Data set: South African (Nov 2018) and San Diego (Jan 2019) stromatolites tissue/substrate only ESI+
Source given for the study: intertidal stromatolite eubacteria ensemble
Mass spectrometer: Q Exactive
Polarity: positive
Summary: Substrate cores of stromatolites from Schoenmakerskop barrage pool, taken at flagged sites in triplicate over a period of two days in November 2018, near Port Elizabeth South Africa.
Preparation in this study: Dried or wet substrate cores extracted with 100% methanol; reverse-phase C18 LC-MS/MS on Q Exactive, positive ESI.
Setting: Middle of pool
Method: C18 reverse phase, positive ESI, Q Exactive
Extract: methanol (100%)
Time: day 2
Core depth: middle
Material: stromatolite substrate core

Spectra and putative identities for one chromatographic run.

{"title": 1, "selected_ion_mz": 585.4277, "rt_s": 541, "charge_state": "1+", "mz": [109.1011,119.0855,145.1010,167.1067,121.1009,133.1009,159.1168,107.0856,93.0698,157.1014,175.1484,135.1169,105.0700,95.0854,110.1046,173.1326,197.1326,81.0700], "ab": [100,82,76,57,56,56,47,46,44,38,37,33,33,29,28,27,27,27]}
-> Level 3: C40H56O3 | [M+H]+ | Antheraxanthin or isomer | C(C)(C=CC1=C(C)CC(O)CC1(C)C)=CC=CC(C)=CC=CC=C(C)C=CC=C(C)C=CC12OC1(C)CC(O)CC2(C)C. Belongs to Prenol lipids.
Peak assignments: 93.0698 = C7H9+; 95.0854 = C7H11+; 105.0700 = C8H9+; 107.0856 = C8H11+; 109.1011 = C8H13+; 119.0855 = C9H11+; 121.1009 = C9H13+; 133.1009 = C10H13+; 135.1169 = C10H15+; 145.1010 = C11H13+; 157.1014 = C12H13+; 159.1168 = C12H15+; 173.1326 = C13H17+; 175.1484 = C13H19+; 197.1326 = C15H17+

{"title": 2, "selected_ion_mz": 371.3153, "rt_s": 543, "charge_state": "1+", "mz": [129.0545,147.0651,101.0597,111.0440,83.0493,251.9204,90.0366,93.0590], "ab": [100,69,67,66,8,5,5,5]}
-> Tentative: Di(2-ethylhexyl) adipate (C22H42O4, [M+H]+), CCCCC(CC)COC(=O)CCCCC(=O)OCC(CC)CCCC, or a close isomer. (Lipids and lipid-like molecules > Fatty Acyls).
Peak assignments: 83.0493 = C5H7O+; 101.0597 = C5H9O2+; 111.0440 = C6H7O2+; 129.0545 = C6H9O3+; 147.0651 = C6H11O4+

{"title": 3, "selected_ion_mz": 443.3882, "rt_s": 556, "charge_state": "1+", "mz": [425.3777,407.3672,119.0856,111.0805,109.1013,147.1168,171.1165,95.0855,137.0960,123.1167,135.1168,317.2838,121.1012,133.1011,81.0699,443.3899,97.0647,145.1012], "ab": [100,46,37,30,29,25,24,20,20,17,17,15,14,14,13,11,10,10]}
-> Likely formula C30H50O2 ([M+H]+, ion C30H51O2+). Class: Steroids and steroid derivatives.
Peak assignments: 81.0699 = C6H9+; 95.0855 = C7H11+; 97.0647 = C6H9O+; 109.1013 = C8H13+; 111.0805 = C7H11O+; 119.0856 = C9H11+; 121.1012 = C9H13+; 123.1167 = C9H15+; 133.1011 = C10H13+; 135.1168 = C10H15+; 137.0960 = C9H13O+; 145.1012 = C11H13+; 147.1168 = C11H15+; 171.1165 = C13H15+; 317.2838 = C22H37O+; 407.3672 = C30H47+ (2 H2O lost); 425.3777 = C30H49O+ (H2O lost); 443.3899 = precursor

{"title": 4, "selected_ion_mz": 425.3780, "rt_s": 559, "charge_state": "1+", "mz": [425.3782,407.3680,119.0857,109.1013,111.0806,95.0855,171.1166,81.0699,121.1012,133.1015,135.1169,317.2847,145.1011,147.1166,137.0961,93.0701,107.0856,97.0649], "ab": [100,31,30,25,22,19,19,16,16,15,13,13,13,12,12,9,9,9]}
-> Ion formula C30H49O+; adduct and structure open. Class: Steroids and steroid derivatives. Possibly an in-source product of 3.
Peak assignments: 81.0699 = C6H9+; 93.0701 = C7H9+; 95.0855 = C7H11+; 97.0649 = C6H9O+; 107.0856 = C8H11+; 109.1013 = C8H13+; 111.0806 = C7H11O+; 119.0857 = C9H11+; 121.1012 = C9H13+; 133.1015 = C10H13+; 135.1169 = C10H15+; 137.0961 = C9H13O+; 145.1011 = C11H13+; 147.1166 = C11H15+; 171.1166 = C13H15+; 317.2847 = C22H37O+; 407.3680 = C30H47+ (H2O lost); 425.3782 = precursor

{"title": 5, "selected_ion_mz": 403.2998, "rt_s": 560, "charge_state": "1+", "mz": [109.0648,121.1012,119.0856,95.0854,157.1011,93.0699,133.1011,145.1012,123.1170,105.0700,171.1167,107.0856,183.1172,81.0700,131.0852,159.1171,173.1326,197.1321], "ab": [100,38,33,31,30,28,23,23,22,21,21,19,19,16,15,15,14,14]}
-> Level 4: C29H39O+.
Peak assignments: 81.0700 = C6H9+; 93.0699 = C7H9+; 95.0854 = C7H11+; 105.0700 = C8H9+; 107.0856 = C8H11+; 109.0648 = C7H9O+; 119.0856 = C9H11+; 121.1012 = C9H13+; 123.1170 = C9H15+; 131.0852 = C10H11+; 133.1011 = C10H13+; 145.1012 = C11H13+; 157.1011 = C12H13+; 159.1171 = C12H15+; 171.1167 = C13H15+; 173.1326 = C13H17+; 183.1172 = C14H15+; 197.1321 = C15H17+

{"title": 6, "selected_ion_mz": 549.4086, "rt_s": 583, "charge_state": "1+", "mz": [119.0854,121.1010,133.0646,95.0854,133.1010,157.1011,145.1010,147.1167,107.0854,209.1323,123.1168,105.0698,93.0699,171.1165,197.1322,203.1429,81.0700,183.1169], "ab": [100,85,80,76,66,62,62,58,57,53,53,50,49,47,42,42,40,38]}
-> Best ion formula, uncertain: C40H53O+. Class: Prenol lipids.
Peak assignments: 81.0700 = C6H9+; 93.0699 = C7H9+; 95.0854 = C7H11+; 105.0698 = C8H9+; 107.0854 = C8H11+; 119.0854 = C9H11+; 121.1010 = C9H13+; 123.1168 = C9H15+; 133.0646 = C9H9O+; 133.1010 = C10H13+; 145.1010 = C11H13+; 147.1167 = C11H15+; 157.1011 = C12H13+; 171.1165 = C13H15+; 183.1169 = C14H15+; 197.1322 = C15H17+; 203.1429 = C14H19O+; 209.1323 = C16H17+

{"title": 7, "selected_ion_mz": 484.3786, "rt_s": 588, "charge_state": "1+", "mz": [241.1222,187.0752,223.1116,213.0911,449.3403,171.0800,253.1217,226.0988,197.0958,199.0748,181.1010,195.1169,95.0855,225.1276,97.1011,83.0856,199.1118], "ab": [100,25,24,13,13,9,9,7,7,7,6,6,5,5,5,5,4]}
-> Ion formula C31H50NO3+; adduct and structure open. Class: Prenol lipids.
Peak assignments: 83.0856 = C6H11+; 95.0855 = C7H11+; 97.1011 = C7H13+; 171.0800 = C12H11O+; 181.1010 = C14H13+; 187.0752 = C12H11O2+; 195.1169 = C15H15+; 197.0958 = C14H13O+; 199.0748 = C13H11O2+; 199.1118 = C14H15O+; 213.0911 = C14H13O2+; 223.1116 = C16H15O+; 225.1276 = C16H17O+; 241.1222 = C16H17O2+; 253.1217 = C17H17O2+; 449.3403 = C31H45O2+ (H2O + NH3 lost)

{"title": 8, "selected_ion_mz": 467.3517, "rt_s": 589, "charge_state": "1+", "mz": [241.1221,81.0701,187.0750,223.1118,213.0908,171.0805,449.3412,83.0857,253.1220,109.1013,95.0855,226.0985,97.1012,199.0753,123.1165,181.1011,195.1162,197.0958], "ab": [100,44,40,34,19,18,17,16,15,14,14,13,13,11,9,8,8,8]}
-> Ion formula C31H47O3+; adduct and structure open. Class: Prenol lipids.
Peak assignments: 81.0701 = C6H9+; 83.0857 = C6H11+; 95.0855 = C7H11+; 97.1012 = C7H13+; 109.1013 = C8H13+; 123.1165 = C9H15+; 171.0805 = C12H11O+; 181.1011 = C14H13+; 187.0750 = C12H11O2+; 195.1162 = C15H15+; 197.0958 = C14H13O+; 199.0753 = C13H11O2+; 213.0908 = C14H13O2+; 223.1118 = C16H15O+; 226.0985 = C15H14O2+•; 241.1221 = C16H17O2+; 253.1220 = C17H17O2+; 449.3412 = C31H45O2+ (H2O lost)

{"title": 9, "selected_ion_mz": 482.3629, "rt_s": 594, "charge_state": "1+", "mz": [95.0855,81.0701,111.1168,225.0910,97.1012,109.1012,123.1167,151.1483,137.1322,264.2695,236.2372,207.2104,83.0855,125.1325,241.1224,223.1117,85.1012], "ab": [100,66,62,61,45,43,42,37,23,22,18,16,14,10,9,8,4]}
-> Ion formula C31H48NO3+; adduct and structure open.
Peak assignments: 81.0701 = C6H9+; 83.0855 = C6H11+; 85.1012 = C6H13+; 95.0855 = C7H11+; 97.1012 = C7H13+; 109.1012 = C8H13+; 111.1168 = C8H15+; 123.1167 = C9H15+; 125.1325 = C9H17+; 137.1322 = C10H17+; 151.1483 = C11H19+; 207.2104 = C15H27+; 223.1117 = C16H15O+; 225.0910 = C15H13O2+; 236.2372 = C16H30N+; 241.1224 = C16H17O2+; 264.2695 = C18H34N+

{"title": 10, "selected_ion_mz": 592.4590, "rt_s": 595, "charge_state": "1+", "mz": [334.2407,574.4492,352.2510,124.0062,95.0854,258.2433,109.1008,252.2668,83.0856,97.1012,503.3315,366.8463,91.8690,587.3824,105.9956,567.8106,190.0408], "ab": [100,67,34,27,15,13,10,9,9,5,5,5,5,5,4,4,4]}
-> Likely formula C32H65NO6S ([M+H]+, ion C32H66NO6S+). Class: Fatty Acyls.
Peak assignments: 83.0856 = C6H11+; 95.0854 = C7H11+; 97.1012 = C7H13+; 105.9956 = C2H4NO2S+; 109.1008 = C8H13+; 124.0062 = C2H6NO3S+; 258.2433 = C15H32NO2+; 334.2407 = C17H36NO3S+; 352.2510 = C17H38NO4S+; 574.4492 = C32H64NO5S+ (H2O lost)
Possible structures for C32H65NO6S [M+H]+ (probability): CC(C)CCCCCCCCCCCC(O)C(CS(=O)(=O)O)NC(=O)C(O)CCCCCCCCCCC(C)C: 0.11; CCCCCCCCCCCCCCC(O)C(CS(=O)(=O)O)NC(=O)C(O)CCCCCCCCCCCCC: 0.03; something else: 0.86

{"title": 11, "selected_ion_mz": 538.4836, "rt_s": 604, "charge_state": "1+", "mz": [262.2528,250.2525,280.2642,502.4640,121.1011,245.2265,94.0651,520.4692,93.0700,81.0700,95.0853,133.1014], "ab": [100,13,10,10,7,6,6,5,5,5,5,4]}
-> Ion formula C33H64NO4+; adduct and structure open. Class: Fatty Acyls.
Peak assignments: 81.0700 = C6H9+; 93.0700 = C7H9+; 94.0651 = C6H8N+; 95.0853 = C7H11+; 121.1011 = C9H13+; 133.1014 = C10H13+; 245.2265 = C18H29+; 250.2525 = C17H32N+; 262.2528 = C18H32N+; 280.2642 = C18H34NO+

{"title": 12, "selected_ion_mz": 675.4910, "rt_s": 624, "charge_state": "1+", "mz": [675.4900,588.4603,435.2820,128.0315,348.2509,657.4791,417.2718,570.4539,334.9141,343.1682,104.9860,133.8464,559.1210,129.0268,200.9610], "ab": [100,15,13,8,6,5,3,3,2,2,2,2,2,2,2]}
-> Likely formula C37H68N2O7 ([M+Na]+, ion C37H68N2NaO7+). Class: Carboxylic acids and derivatives.
Peak assignments: 128.0315 = C3H7NNaO3+; 129.0268 = C2H6N2NaO3+; 348.2509 = C19H35NNaO3+; 417.2718 = C22H38N2NaO4+; 435.2820 = C22H40N2NaO5+; 657.4791 = C37H66N2NaO6+ (H2O lost); 675.4900 = precursor
Possible structures for C37H68N2O7 [M+Na]+ (probability): CC(C)CCCCCCCC=CCCC(=O)OC(CCCCCCCCCCCC(C)C)CC(=O)NCC(=O)NC(CO)C(=O)O: 0.48; CCCCCC=CCCCCCCCC(=O)OC(CCCCCCCC)CCCCCCCC(=O)NCC(=O)NC(CO)C(=O)O: 0.12; something else: 0.40

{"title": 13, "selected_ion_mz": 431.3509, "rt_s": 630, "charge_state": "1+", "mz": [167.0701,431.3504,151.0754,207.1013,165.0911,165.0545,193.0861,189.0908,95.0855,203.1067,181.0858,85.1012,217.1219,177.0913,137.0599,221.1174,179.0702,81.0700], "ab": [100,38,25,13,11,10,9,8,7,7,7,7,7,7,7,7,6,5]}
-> Ion formula C28H47O3+; adduct and structure open.
Peak assignments: 81.0700 = C6H9+; 85.1012 = C6H13+; 95.0855 = C7H11+; 137.0599 = C8H9O2+; 151.0754 = C9H11O2+; 165.0545 = C9H9O3+; 165.0911 = C10H13O2+; 167.0701 = C9H11O3+; 177.0913 = C11H13O2+; 179.0702 = C10H11O3+; 181.0858 = C10H13O3+; 189.0908 = C12H13O2+; 193.0861 = C11H13O3+; 203.1067 = C13H15O2+; 207.1013 = C12H15O3+; 217.1219 = C14H17O2+; 221.1174 = C13H17O3+; 431.3504 = precursor

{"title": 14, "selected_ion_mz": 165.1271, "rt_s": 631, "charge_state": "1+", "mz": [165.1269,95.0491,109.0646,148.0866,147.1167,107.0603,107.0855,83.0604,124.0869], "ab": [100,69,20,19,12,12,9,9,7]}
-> Ion formula C11H17O+; adduct and structure open.
Peak assignments: 95.0491 = C6H7O+ (C5H10 lost); 107.0855 = C8H11+ (C3H6O lost); 109.0646 = C7H9O+ (C4H8 lost); 147.1167 = C11H15+ (H2O lost); 165.1269 = precursor

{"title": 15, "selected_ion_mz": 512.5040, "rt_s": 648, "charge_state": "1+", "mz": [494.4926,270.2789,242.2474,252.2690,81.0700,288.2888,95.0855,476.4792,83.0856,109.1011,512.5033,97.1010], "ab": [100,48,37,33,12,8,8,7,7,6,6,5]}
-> Likely formula C32H65NO3 ([M+H]+, ion C32H66NO3+). Class: Sphingolipids.
Peak assignments: 81.0700 = C6H9+; 83.0856 = C6H11+; 95.0855 = C7H11+; 97.1010 = C7H13+; 109.1011 = C8H13+; 242.2474 = C15H32NO+; 252.2690 = C17H34N+; 270.2789 = C17H36NO+; 288.2888 = C17H38NO2+; 494.4926 = C32H64NO2+ (H2O lost); 512.5033 = precursor

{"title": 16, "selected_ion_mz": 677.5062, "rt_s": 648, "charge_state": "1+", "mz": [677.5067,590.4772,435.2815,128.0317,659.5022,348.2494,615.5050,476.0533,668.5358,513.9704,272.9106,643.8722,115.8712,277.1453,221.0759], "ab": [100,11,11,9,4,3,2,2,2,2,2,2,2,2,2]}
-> Likely formula C37H70N2O7 ([M+Na]+, ion C37H70N2NaO7+).
Peak assignments: 128.0317 = C3H7NNaO3+; 221.0759 = C7H13N2O6+; 277.1453 = C19H19NO+•; 348.2494 = C19H35NNaO3+; 435.2815 = C22H40N2NaO5+; 615.5050 = C36H68N2NaO4+ (CH2O3 lost); 677.5067 = precursor
Possible structures for C37H70N2O7 [M+Na]+ (probability): CC(C)CCCCCCCCCCCC(=O)OC(CCCCCCCCCCCC(C)C)CC(=O)NCC(=O)NC(CO)C(=O)O: 0.50; NAGlySer 15:0/17:0, CCCCCCCCCCCCCCC(=O)OC(CCCCCCCC)CCCCCCCC(=O)NCC(=O)NC(CO)C(=O)O: 0.11; CCCC(C)CCCCCCCCCC(CC(=O)NCC(=O)NC(CO)C(=O)O)OC(=O)CCCCCCCCCCCC(C)C: 0.04; something else: 0.35

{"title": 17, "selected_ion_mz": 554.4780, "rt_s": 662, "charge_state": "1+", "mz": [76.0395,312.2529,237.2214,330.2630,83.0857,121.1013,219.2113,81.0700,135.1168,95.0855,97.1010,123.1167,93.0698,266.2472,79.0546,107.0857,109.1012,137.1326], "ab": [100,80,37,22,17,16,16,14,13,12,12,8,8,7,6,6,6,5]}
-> Ion formula C33H64NO5+; adduct and structure open. Class: Carboxylic acids and derivatives.
Peak assignments: 76.0395 = C2H6NO2+; 79.0546 = C6H7+; 81.0700 = C6H9+; 83.0857 = C6H11+; 93.0698 = C7H9+; 95.0855 = C7H11+; 97.1010 = C7H13+; 107.0857 = C8H11+; 109.1012 = C8H13+; 121.1013 = C9H13+; 123.1167 = C9H15+; 135.1168 = C10H15+; 137.1326 = C10H17+; 219.2113 = C16H27+; 237.2214 = C16H29O+; 266.2472 = C17H32NO+; 312.2529 = C18H34NO3+; 330.2630 = C18H36NO4+

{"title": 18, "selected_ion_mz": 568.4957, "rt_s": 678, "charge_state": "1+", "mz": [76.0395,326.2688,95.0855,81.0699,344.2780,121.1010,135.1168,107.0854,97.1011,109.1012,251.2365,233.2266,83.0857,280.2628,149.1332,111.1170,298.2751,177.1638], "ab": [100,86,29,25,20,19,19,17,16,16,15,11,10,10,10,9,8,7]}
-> Likely formula C34H65NO5 ([M+H]+, ion C34H66NO5+). Class: Carboxylic acids and derivatives.
Peak assignments: 76.0395 = C2H6NO2+; 81.0699 = C6H9+; 83.0857 = C6H11+; 95.0855 = C7H11+; 97.1011 = C7H13+; 107.0854 = C8H11+; 109.1012 = C8H13+; 111.1170 = C8H15+; 121.1010 = C9H13+; 135.1168 = C10H15+; 149.1332 = C11H17+; 177.1638 = C13H21+; 233.2266 = C17H29+; 251.2365 = C17H31O+; 280.2628 = C18H34NO+; 298.2751 = C18H36NO2+; 326.2688 = C19H36NO3+; 344.2780 = C19H38NO4+
Possible structures for C34H65NO5 [M+H]+ (probability): CC(C)CCCCCCCCCCCC(=O)OC(CCCCCCCCCCCC(C)C)CC(=O)NCC(=O)O: 0.48; something else: 0.52
